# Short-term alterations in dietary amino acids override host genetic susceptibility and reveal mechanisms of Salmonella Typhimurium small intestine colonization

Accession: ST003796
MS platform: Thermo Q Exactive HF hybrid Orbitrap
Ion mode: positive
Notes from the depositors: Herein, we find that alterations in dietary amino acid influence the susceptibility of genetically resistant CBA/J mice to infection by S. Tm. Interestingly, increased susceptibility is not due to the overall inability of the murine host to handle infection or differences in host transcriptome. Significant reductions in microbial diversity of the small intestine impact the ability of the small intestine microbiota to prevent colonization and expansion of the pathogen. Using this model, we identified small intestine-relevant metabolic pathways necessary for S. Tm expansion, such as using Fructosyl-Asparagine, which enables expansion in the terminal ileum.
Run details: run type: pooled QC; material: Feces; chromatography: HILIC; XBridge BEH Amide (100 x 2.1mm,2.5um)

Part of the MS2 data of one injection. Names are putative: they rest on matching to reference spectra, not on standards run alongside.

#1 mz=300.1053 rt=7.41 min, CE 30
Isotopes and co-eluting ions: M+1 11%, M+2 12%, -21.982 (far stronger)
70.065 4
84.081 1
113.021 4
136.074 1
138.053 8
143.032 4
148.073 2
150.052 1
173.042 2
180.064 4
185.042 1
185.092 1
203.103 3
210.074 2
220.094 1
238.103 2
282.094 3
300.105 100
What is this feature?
Ion C11H19NNaO7+, likely [M+Na]+ of C11H19NO7; structure open. Class: Carboxylic acids and derivatives. Confidence 0.99.
Peaks: 70.065: C4H8N+; 84.081: C5H10N+; 113.021: C3H6NaO3+; 136.074: C6H11NNaO+; 138.053: C5H9NNaO2+; 143.032: C4H8NaO4+; 148.073: C7H11NNaO+; 150.052: C6H9NNaO2+; 173.042: C5H10NaO5+; 180.064: C7H11NNaO3+; 185.042: C6H10NaO5+; 210.074: C8H13NNaO4+; 220.094: C10H15NNaO3+; 282.094: C11H17NNaO6+; 300.105: C11H19NNaO7+ (precursor)
Structure candidates for C11H19NO7 [M+Na]+, most likely first: O=C(CN1CCCC1C(=O)O)C(O)C(O)C(O)CO: 0.11; O=C(O)C1CCCN1C1C(O)OC(CO)C(O)C1O: 0.09; N-(1-Deoxy-1-fructosyl)proline, O=C(O)C1CCCN1CC1(O)OC(CO)C(O)C1O: 0.04; O=C(O)C1CCCN1C1(CO)OC(CO)C(O)C1O: 0.04; other: 0.72

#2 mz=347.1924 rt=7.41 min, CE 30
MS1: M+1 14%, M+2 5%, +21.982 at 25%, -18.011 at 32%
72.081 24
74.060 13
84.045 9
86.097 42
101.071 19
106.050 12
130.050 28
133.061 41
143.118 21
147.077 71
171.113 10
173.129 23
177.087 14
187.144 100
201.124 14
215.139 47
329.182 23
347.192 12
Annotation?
Ion C14H27N4O6+, likely [M+H]+ of C14H26N4O6; structure open. Confidence 0.91.
Peaks: 72.081: C4H10N+; 74.060: C3H8NO+; 84.045: C4H6NO+; 86.097: C5H12N+; 101.071: C4H9N2O+; 106.050: C3H8NO3+; 130.050: C5H8NO3+; 133.061: C4H9N2O3+; 143.118: C7H15N2O+; 147.077: C5H11N2O3+; 171.113: C8H15N2O2+; 173.129: C8H17N2O2+; 177.087: C6H13N2O4+; 187.144: C9H19N2O2+; 201.124: C9H17N2O3+; 215.139: C10H19N2O3+; 329.182: C14H25N4O5+; 347.192: C14H27N4O6+ (precursor)
Structure candidates for C14H26N4O6 [M+H]+, most likely first: Leu-Ser-Gln, CC(C)CC(N)C(=O)NC(CO)C(=O)NC(CCC(N)=O)C(=O)O: 0.08; Ser-Leu-Gln, CC(C)CC(NC(=O)C(N)CO)C(=O)NC(CCC(N)=O)C(=O)O: 0.06; other: 0.86

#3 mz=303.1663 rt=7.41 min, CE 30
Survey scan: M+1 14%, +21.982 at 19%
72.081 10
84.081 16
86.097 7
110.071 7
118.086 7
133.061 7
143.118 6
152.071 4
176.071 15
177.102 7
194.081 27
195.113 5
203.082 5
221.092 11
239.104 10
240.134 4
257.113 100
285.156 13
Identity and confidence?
Ion C12H23N4O5+, likely [M+H]+ of C12H22N4O5; structure open. Confidence 0.83.
Peaks: 72.081: C4H10N+; 84.081: C5H10N+; 86.097: C5H12N+; 110.071: C5H8N3+; 118.086: C5H12NO2+; 133.061: C4H9N2O3+; 143.118: C7H15N2O+; 152.071: C8H10NO2+; 176.071: C10H10NO2+; 177.102: C10H13N2O+; 194.081: C10H12NO3+; 195.113: C10H15N2O2+; 203.082: C11H11N2O2+; 221.092: C11H13N2O3+; 239.104: C11H15N2O4+; 257.113: C11H17N2O5+; 285.156: C12H21N4O4+

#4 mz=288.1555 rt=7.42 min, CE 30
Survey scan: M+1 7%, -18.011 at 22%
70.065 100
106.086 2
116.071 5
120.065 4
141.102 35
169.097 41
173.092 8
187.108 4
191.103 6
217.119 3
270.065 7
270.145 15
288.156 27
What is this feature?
Ion C12H22N3O5+, likely [M+H]+ of C12H21N3O5; structure open. Class: Carboxylic acids and derivatives. Confidence 0.99.
Peaks: 70.065: C4H8N+; 116.071: C5H10NO2+; 141.102: C7H13N2O+; 169.097: C8H13N2O2+; 173.092: C7H13N2O3+; 191.103: C7H15N2O4+; 270.145: C12H20N3O4+; 288.156: C12H22N3O5+ (precursor)
Structure candidates for C12H21N3O5 [M+H]+, most likely first: Pro-Ala-Thr, CC(NC(=O)C1CCCN1)C(=O)NC(C(=O)O)C(C)O: 0.50; other: 0.50

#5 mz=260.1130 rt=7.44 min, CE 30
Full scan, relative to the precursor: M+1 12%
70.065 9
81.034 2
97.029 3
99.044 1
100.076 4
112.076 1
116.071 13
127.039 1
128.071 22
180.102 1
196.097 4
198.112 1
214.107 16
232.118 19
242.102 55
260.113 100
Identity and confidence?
The ion is C11H18NO6+. Class: Carboxylic acids and derivatives. Confidence 1.00.
Peaks: 70.065: C4H8N+; 81.034: C5H5O+; 97.029: C5H5O2+; 100.076: C5H10NO+; 116.071: C5H10NO2+; 128.071: C6H10NO2+; 196.097: C10H14NO3+; 214.107: C10H16NO4+; 232.118: C10H18NO5+; 242.102: C11H16NO5+; 260.113: C11H18NO6+ (precursor)

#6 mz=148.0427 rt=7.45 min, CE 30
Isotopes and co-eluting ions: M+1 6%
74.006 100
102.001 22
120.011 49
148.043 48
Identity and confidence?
The ion is C5H10NO2S+. Class: Carboxylic acids and derivatives. Confidence 0.99.
Peaks: 74.006: C2H4NS+; 102.001: C3H4NOS+; 120.011: C3H6NO2S+; 148.043: C5H10NO2S+ (precursor)

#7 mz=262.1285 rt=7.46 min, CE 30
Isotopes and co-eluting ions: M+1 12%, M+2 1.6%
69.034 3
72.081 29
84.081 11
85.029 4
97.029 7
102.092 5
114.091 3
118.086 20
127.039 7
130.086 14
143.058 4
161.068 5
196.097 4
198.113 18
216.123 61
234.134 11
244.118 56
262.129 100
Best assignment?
The ion is C11H20NO6+. Class: Carboxylic acids and derivatives. Confidence 1.00.
Peaks: 69.034: C4H5O+; 72.081: C4H10N+; 84.081: C5H10N+; 85.029: C4H5O2+; 97.029: C5H5O2+; 102.092: C5H12NO+; 114.091: C6H12NO+; 118.086: C5H12NO2+; 127.039: C6H7O3+; 130.086: C6H12NO2+; 196.097: C10H14NO3+; 198.113: C10H16NO3+; 216.123: C10H18NO4+; 234.134: C10H20NO5+; 244.118: C11H18NO5+; 262.129: C11H20NO6+ (precursor)

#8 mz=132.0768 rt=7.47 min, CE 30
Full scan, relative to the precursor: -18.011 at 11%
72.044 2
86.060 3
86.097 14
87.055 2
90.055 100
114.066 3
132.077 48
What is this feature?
The ion is C4H10N3O2+. Class: Carboxylic acids and derivatives. Confidence 1.00.
Peaks: 90.055: C3H8NO2+; 132.077: C4H10N3O2+ (precursor)

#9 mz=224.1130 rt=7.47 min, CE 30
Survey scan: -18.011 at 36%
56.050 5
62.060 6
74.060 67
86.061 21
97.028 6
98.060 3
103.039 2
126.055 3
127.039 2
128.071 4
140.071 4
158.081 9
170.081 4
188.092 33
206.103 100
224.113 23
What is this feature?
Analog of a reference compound (CC(NC(C=O)C(O)C(O)C(O)CO)C(O)O); mass difference -30.0106, -CH2O. Ion C8H18NO6+, neutral C8H17NO6. Treat the relationship as a lead only.
Peaks: 62.060: C2H8NO+; 74.060: C3H8NO+; 86.061: C4H8NO+; 97.028: C5H5O2+; 98.060: C5H8NO+; 103.039: C4H7O3+; 126.055: C6H8NO2+; 127.039: C6H7O3+; 128.071: C6H10NO2+; 140.071: C7H10NO2+; 158.081: C7H12NO3+; 170.081: C8H12NO3+; 188.092: C8H14NO4+; 206.103: C8H16NO5+; 224.113: C8H18NO6+ (precursor)

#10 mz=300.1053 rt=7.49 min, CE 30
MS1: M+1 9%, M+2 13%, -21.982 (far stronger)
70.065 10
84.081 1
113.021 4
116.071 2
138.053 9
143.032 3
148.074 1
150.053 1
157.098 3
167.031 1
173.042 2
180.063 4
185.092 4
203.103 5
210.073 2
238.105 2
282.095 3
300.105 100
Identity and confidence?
Ion C11H19NNaO7+, likely [M+Na]+ of C11H19NO7; structure open. Class: Carboxylic acids and derivatives. Confidence 0.99.
Peaks: 70.065: C4H8N+; 84.081: C5H10N+; 113.021: C3H6NaO3+; 116.071: C5H10NO2+; 138.053: C5H9NNaO2+; 143.032: C4H8NaO4+; 148.074: C7H11NNaO+; 150.053: C6H9NNaO2+; 167.031: C6H8NaO4+; 173.042: C5H10NaO5+; 180.063: C7H11NNaO3+; 210.073: C8H13NNaO4+; 238.105: C10H17NNaO4+; 282.095: C11H17NNaO6+; 300.105: C11H19NNaO7+ (precursor)
Structure candidates for C11H19NO7 [M+Na]+, most likely first: O=C(CN1CCCC1C(=O)O)C(O)C(O)C(O)CO: 0.11; O=C(O)C1CCCN1C1C(O)OC(CO)C(O)C1O: 0.09; N-(1-Deoxy-1-fructosyl)proline, O=C(O)C1CCCN1CC1(O)OC(CO)C(O)C1O: 0.04; O=C(O)C1CCCN1C1(CO)OC(CO)C(O)C1O: 0.04; other: 0.72

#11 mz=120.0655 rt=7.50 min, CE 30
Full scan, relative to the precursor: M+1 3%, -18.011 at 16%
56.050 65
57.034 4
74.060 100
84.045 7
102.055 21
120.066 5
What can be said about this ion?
The ion is C4H10NO3+. Class: Carboxylic acids and derivatives. Confidence 1.00.
Peaks: 56.050: C3H6N+; 74.060: C3H8NO+; 84.045: C4H6NO+; 102.055: C4H8NO2+; 120.066: C4H10NO3+ (precursor)

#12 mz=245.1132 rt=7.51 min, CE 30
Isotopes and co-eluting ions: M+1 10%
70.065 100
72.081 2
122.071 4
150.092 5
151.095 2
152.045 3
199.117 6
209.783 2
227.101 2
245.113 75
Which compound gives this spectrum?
Ion C10H17N2O5+, likely [M+H]+ of C10H16N2O5; structure open. Class: Carboxylic acids and derivatives. Confidence 0.95.
Peaks: 70.065: C4H8N+; 150.092: C9H12NO+; 245.113: C10H17N2O5+ (precursor)
Structure candidates for C10H16N2O5 [M+H]+, most likely first: Prolylglutamic acid, O=C(O)CCC(NC(=O)C1CCCN1)C(=O)O: 0.48; other: 0.52

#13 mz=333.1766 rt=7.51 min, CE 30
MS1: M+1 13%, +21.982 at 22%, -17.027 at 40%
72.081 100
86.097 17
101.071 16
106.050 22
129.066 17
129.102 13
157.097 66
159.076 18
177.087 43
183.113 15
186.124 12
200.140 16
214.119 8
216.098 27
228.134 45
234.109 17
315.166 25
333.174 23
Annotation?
Ion C13H25N4O6+, likely [M+H]+ of C13H24N4O6; structure open. Class: Polypeptides. Confidence 0.98.
Peaks: 72.081: C4H10N+; 86.097: C5H12N+; 101.071: C4H9N2O+; 106.050: C3H8NO3+; 129.066: C5H9N2O2+; 129.102: C6H13N2O+; 157.097: C7H13N2O2+; 159.076: C6H11N2O3+; 177.087: C6H13N2O4+; 183.113: C9H15N2O2+; 186.124: C8H16N3O2+; 200.140: C9H18N3O2+; 214.119: C9H16N3O3+; 216.098: C8H14N3O4+; 228.134: C10H18N3O3+; 234.109: C8H16N3O5+; 315.166: C13H23N4O5+; 333.174: C13H25N4O6+ (precursor)
Structure candidates for C13H24N4O6 [M+H]+, most likely first: CC(NC(=O)CNC(=O)C(N)C(C)C)C(=O)NC(CO)C(=O)O (in silico): 0.22; other: 0.78

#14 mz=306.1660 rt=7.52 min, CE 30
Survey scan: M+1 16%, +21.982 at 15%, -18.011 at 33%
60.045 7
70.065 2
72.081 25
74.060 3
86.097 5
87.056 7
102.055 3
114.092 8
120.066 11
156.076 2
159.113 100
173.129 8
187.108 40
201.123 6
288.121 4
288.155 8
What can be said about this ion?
Ion C12H24N3O6+, likely [M+H]+ of C12H23N3O6; structure open. Class: Carboxylic acids and derivatives. Confidence 0.99.
Peaks: 60.045: C2H6NO+; 72.081: C4H10N+; 86.097: C5H12N+; 87.056: C3H7N2O+; 114.092: C6H12NO+; 120.066: C4H10NO3+; 159.113: C7H15N2O2+; 173.129: C8H17N2O2+; 187.108: C8H15N2O3+; 201.123: C9H17N2O3+; 288.155: C12H22N3O5+
Structure candidates for C12H23N3O6 [M+H]+, most likely first: Ser-Val-Thr, CC(C)C(NC(=O)C(N)CO)C(=O)NC(C(=O)O)C(C)O: 0.25; other: 0.75

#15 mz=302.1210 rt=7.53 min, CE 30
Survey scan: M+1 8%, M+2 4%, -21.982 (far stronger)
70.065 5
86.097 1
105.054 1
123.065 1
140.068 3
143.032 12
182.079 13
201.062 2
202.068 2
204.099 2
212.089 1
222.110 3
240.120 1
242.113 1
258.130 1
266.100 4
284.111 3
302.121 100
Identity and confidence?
Ion C11H21NNaO7+, likely [M+Na]+ of C11H21NO7; structure open. Confidence 0.95.
Peaks: 70.065: C4H8N+; 86.097: C5H12N+; 105.054: C4H9O3+; 123.065: C4H11O4+; 140.068: C5H11NNaO2+; 143.032: C4H8NaO4+; 182.079: C7H13NNaO3+; 202.068: C6H13NNaO5+; 212.089: C8H15NNaO4+; 222.110: C10H17NNaO3+; 284.111: C11H19NNaO6+; 302.121: C11H21NNaO7+ (precursor)
Structure candidates for C11H21NO7 [M+Na]+, most likely first: CC(C)C(NC(C=O)C(O)C(O)C(O)CO)C(=O)O: 0.13; N-(1-deoxy-fructopyranos-1-yl)-valine betaine, CC(C)C(NCC1(O)OCC(O)C(O)C1O)C(=O)O: 0.05; other: 0.82

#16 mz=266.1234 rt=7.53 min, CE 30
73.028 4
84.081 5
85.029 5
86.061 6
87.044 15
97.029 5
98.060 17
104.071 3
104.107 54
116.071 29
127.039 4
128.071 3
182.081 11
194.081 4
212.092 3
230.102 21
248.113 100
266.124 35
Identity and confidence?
Ion C10H20NO7+, likely [M+H]+ of C10H19NO7; structure open. Class: Carboxylic acids and derivatives. Confidence 1.00.
Peaks: 84.081: C5H10N+; 85.029: C4H5O2+; 86.061: C4H8NO+; 87.044: C4H7O2+; 97.029: C5H5O2+; 98.060: C5H8NO+; 104.107: C5H14NO+; 116.071: C5H10NO2+; 182.081: C9H12NO3+; 230.102: C10H16NO5+; 248.113: C10H18NO6+; 266.124: C10H20NO7+ (precursor)
Structure candidates for C10H19NO7 [M+H]+, most likely first: 1-[(3-carboxypropyl)amino]-1-deoxy-fructofuranose, O=C(O)CCCNCC1(O)OC(CO)C(O)C1O: 0.15; O=C(O)CCCNCC1(O)OCC(O)C(O)C1O: 0.06; other: 0.79

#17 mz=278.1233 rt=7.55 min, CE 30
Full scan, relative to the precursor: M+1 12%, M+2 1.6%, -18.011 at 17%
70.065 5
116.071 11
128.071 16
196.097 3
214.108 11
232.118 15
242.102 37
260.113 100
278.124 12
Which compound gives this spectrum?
Ion C11H20NO7+, likely [M+H]+ of C11H19NO7; structure open. Class: Carboxylic acids and derivatives. Confidence 0.99.
Peaks: 70.065: C4H8N+; 116.071: C5H10NO2+; 128.071: C6H10NO2+; 214.108: C10H16NO4+; 232.118: C10H18NO5+; 242.102: C11H16NO5+; 260.113: C11H18NO6+; 278.124: C11H20NO7+ (precursor)
Structure candidates for C11H19NO7 [M+H]+, most likely first: N-(1-Deoxy-1-fructosyl)proline, O=C(O)C1CCCN1CC1(O)OC(CO)C(O)C1O: 0.14; O=C(O)C1CCCN1CC1(O)OCC(O)C(O)C1O: 0.14; O=C(OCC1OC(O)C(O)C(O)C1O)C1CCCN1: 0.04; O=CC(O)C(O)C(O)C(O)CN1CCCC1C(=O)O (in silico): 0.04; other: 0.64

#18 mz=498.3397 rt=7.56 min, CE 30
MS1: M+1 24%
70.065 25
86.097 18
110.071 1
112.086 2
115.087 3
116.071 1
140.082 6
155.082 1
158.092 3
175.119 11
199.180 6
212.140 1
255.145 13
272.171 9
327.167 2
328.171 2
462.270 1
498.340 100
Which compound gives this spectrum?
Ion C23H44N7O5+, likely [M+H]+ of C23H43N7O5; structure open. Confidence 0.99.
Peaks: 70.065: C4H8N+; 86.097: C5H12N+; 110.071: C5H8N3+; 112.086: C5H10N3+; 115.087: C5H11N2O+; 116.071: C5H10NO2+; 140.082: C6H10N3O+; 155.082: C7H11N2O2+; 158.092: C6H12N3O2+; 175.119: C6H15N4O2+; 199.180: C11H23N2O+; 212.140: C10H18N3O2+; 255.145: C11H19N4O3+; 272.171: C11H22N5O3+; 327.167: C14H23N4O5+; 498.340: C23H44N7O5+ (precursor)
Structure candidates for C23H43N7O5 [M+H]+, most likely first: CCC(C)C(N)C(=O)NC(C(=O)N1CCCC1C(=O)NC(CCCNC(=N)N)C(=O)O)C(C)CC (in silico): 0.06; CCC(C)C(NC(=O)C(N)CC(C)C)C(=O)N1CCCC1C(=O)NC(CCCNC(=N)N)C(=O)O (in silico): 0.04; CCC(C)C(N)C(=O)NC(CC(C)C)C(=O)N1CCCC1C(=O)NC(CCCNC(=N)N)C(=O)O (in silico): 0.04; other: 0.86

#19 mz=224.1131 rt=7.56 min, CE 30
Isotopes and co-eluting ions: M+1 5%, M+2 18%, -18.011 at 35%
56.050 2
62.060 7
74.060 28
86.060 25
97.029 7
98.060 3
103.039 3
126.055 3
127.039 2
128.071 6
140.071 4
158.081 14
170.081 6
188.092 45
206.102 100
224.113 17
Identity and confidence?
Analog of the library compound (CC(NC(C=O)C(O)C(O)C(O)CO)C(O)O); mass difference -30.0106, -CH2O. Formula C8H17NO6, [M+H]+.
Peaks: 62.060: C2H8NO+; 74.060: C3H8NO+; 86.060: C4H8NO+; 97.029: C5H5O2+; 98.060: C5H8NO+; 103.039: C4H7O3+; 126.055: C6H8NO2+; 127.039: C6H7O3+; 128.071: C6H10NO2+; 140.071: C7H10NO2+; 158.081: C7H12NO3+; 170.081: C8H12NO3+; 188.092: C8H14NO4+; 206.102: C8H16NO5+; 224.113: C8H18NO6+ (precursor)

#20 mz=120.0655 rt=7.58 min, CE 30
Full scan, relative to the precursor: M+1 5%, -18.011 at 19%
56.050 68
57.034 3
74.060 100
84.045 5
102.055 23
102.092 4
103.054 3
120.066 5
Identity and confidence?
The ion is C4H10NO3+. Class: Carboxylic acids and derivatives. Confidence 1.00.
Peaks: 56.050: C3H6N+; 74.060: C3H8NO+; 84.045: C4H6NO+; 102.055: C4H8NO2+; 120.066: C4H10NO3+ (precursor)

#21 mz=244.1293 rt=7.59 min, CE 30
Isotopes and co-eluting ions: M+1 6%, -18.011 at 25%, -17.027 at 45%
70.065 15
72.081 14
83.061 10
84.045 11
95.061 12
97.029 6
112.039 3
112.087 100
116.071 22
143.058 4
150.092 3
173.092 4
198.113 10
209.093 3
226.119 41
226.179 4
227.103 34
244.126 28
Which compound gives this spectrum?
The ion is C10H18N3O4+. Confidence 0.95.
Peaks: 70.065: C4H8N+; 72.081: C4H10N+; 83.061: C4H7N2+; 84.045: C4H6NO+; 95.061: C5H7N2+; 97.029: C5H5O2+; 112.087: C5H10N3+; 116.071: C5H10NO2+; 173.092: C7H13N2O3+; 226.119: C10H16N3O3+; 227.103: C10H15N2O4+

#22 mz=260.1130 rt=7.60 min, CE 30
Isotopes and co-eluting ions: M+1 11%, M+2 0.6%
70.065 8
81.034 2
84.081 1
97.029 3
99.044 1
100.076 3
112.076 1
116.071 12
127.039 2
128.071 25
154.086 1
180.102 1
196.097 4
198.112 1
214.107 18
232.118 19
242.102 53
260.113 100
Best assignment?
The ion is C11H18NO6+. Class: Carboxylic acids and derivatives. Confidence 1.00.
Peaks: 70.065: C4H8N+; 97.029: C5H5O2+; 100.076: C5H10NO+; 116.071: C5H10NO2+; 128.071: C6H10NO2+; 196.097: C10H14NO3+; 214.107: C10H16NO4+; 232.118: C10H18NO5+; 242.102: C11H16NO5+; 260.113: C11H18NO6+ (precursor)

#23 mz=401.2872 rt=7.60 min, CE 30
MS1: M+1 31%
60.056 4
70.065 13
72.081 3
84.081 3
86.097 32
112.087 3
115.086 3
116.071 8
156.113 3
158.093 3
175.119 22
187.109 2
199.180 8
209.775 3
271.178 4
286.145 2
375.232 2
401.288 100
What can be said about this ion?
[M+H]+ of C18H36N6O4: isoleucylleucylarginine, CCC(C)C(N)C(=O)NC(CC(C)C)C(=O)NC(CCCN=C(N)N)C(=O)O, or an isomer much like it. Class: Polypeptides. Confidence 0.96.
Peaks: 70.065: C4H8N+; 72.081: C4H10N+; 84.081: C5H10N+; 86.097: C5H12N+; 112.087: C5H10N3+; 115.086: C5H11N2O+; 116.071: C5H10NO2+; 156.113: C7H14N3O+; 158.093: C6H12N3O2+; 175.119: C6H15N4O2+; 187.109: C8H15N2O3+; 199.180: C11H23N2O+; 271.178: C12H23N4O3+; 401.288: C18H37N6O4+ (precursor)
Structure candidates for C18H36N6O4 [M+H]+, most likely first: leucylleucylarginine, CC(C)CC(N)C(=O)NC(CC(C)C)C(=O)NC(CCCN=C(N)N)C(=O)O: 0.30; isoleucylleucylarginine, CCC(C)C(N)C(=O)NC(CC(C)C)C(=O)NC(CCCN=C(N)N)C(=O)O: 0.04; leucylisoleucylarginine, CCC(C)C(NC(=O)C(N)CC(C)C)C(=O)NC(CCCN=C(N)N)C(=O)O: 0.03; other: 0.63

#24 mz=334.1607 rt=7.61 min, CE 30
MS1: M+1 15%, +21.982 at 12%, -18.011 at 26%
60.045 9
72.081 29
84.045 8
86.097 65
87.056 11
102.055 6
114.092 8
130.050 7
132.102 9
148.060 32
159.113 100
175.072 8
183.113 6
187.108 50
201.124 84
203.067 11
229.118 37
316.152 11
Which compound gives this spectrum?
Ion C13H24N3O7+, likely [M+H]+ of C13H23N3O7; structure open. Confidence 0.98.
Peaks: 60.045: C2H6NO+; 72.081: C4H10N+; 84.045: C4H6NO+; 86.097: C5H12N+; 87.056: C3H7N2O+; 102.055: C4H8NO2+; 114.092: C6H12NO+; 130.050: C5H8NO3+; 132.102: C6H14NO2+; 148.060: C5H10NO4+; 159.113: C7H15N2O2+; 175.072: C6H11N2O4+; 183.113: C9H15N2O2+; 187.108: C8H15N2O3+; 201.124: C9H17N2O3+; 203.067: C7H11N2O5+; 229.118: C10H17N2O4+
Structure candidates for C13H23N3O7 [M+H]+, most likely first: Val-Ser-Glu, CC(C)C(N)C(=O)NC(CO)C(=O)NC(CCC(=O)O)C(=O)O: 0.44; other: 0.56

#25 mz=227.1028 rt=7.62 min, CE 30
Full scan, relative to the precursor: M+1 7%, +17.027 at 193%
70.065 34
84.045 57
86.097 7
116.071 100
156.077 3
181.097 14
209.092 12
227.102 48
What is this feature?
Neutral formula C10H14N2O4 ([M+H]+); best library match PyroGlu-Pro, SMILES C1CC(C(=O)N2CCCC2C(=O)O)NC1=O. Regioisomers cannot be ruled out by MS2. (Organic acids and derivatives / Carboxylic acids and derivatives) Co-elutes with 21, which gives this ion as a fragment: possibly formed in the source.
Peaks: 70.065: C4H8N+ pyrrolinium (proline/pyrrolidine immonium); 84.045: C4H6NO+ (*C1CCC(=O)N1); 116.071: C5H10NO2+; 181.097: C9H13N2O2+; 209.092: C10H13N2O3+; 227.102: C10H15N2O4+ (precursor)

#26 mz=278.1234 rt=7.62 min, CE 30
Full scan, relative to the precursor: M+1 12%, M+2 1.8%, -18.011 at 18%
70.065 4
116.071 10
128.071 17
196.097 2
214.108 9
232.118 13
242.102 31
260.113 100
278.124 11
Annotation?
Ion C11H20NO7+, likely [M+H]+ of C11H19NO7; structure open. Confidence 0.99.
Peaks: 116.071: C5H10NO2+; 128.071: C6H10NO2+; 214.108: C10H16NO4+; 232.118: C10H18NO5+; 242.102: C11H16NO5+; 260.113: C11H18NO6+; 278.124: C11H20NO7+ (precursor)
Structure candidates for C11H19NO7 [M+H]+, most likely first: N-(1-Deoxy-1-fructosyl)proline, O=C(O)C1CCCN1CC1(O)OC(CO)C(O)C1O: 0.14; O=C(O)C1CCCN1CC1(O)OCC(O)C(O)C1O: 0.14; O=C(OCC1OC(O)C(O)C(O)C1O)C1CCCN1: 0.04; O=CC(O)C(O)C(O)C(O)CN1CCCC1C(=O)O (in silico): 0.04; other: 0.64

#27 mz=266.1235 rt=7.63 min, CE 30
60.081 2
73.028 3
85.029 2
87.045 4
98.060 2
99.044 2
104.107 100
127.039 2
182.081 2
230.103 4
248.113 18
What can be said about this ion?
Ion C10H20NO7+, likely [M+H]+ of C10H19NO7; structure open. Confidence 0.98.
Peaks: 104.107: C5H14NO+; 230.103: C10H16NO5+; 248.113: C10H18NO6+
Structure candidates for C10H19NO7 [M+H]+, most likely first: 1-[(3-carboxypropyl)amino]-1-deoxy-fructofuranose, O=C(O)CCCNCC1(O)OC(CO)C(O)C1O: 0.18; O=C(O)CCCNCC1(O)OCC(O)C(O)C1O: 0.06; other: 0.76

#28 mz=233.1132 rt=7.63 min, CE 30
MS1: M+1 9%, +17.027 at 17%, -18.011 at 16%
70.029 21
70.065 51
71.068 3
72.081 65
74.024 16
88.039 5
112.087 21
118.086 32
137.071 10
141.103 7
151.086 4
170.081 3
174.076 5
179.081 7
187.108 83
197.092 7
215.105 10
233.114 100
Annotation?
Tentative: Aspartyl-Valine (C9H16N2O5, [M+H]+), CC(C)C(NC(=O)C(N)CC(=O)O)C(=O)O, or a close isomer. Belongs to Organic acids and derivatives / Carboxylic acids and derivatives.
Peaks: 70.029: C3H4NO+; 72.081: C4H10N+; 74.024: C2H4NO2+; 118.086: C5H12NO2+; 141.103: C7H13N2O+; 187.108: C8H15N2O3+; 233.114: C9H17N2O5+ (precursor)

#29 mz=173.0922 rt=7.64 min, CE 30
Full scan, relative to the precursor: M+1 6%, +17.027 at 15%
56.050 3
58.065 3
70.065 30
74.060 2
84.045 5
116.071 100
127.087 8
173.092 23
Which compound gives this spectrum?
[M+H]+ of C7H12N2O3: Glycyl-L-proline, NCC(=O)N1CCCC1C(=O)O, or an isomer much like it. Confidence 0.93.
Peaks: 70.065: C4H8N+; 84.045: C4H6NO+; 116.071: C5H10NO2+; 127.087: C6H11N2O+; 173.092: C7H13N2O3+ (precursor)
Structure candidates for C7H12N2O3 [M+H]+, most likely first: Glycyl-L-proline, NCC(=O)N1CCCC1C(=O)O: 0.93; other: 0.07
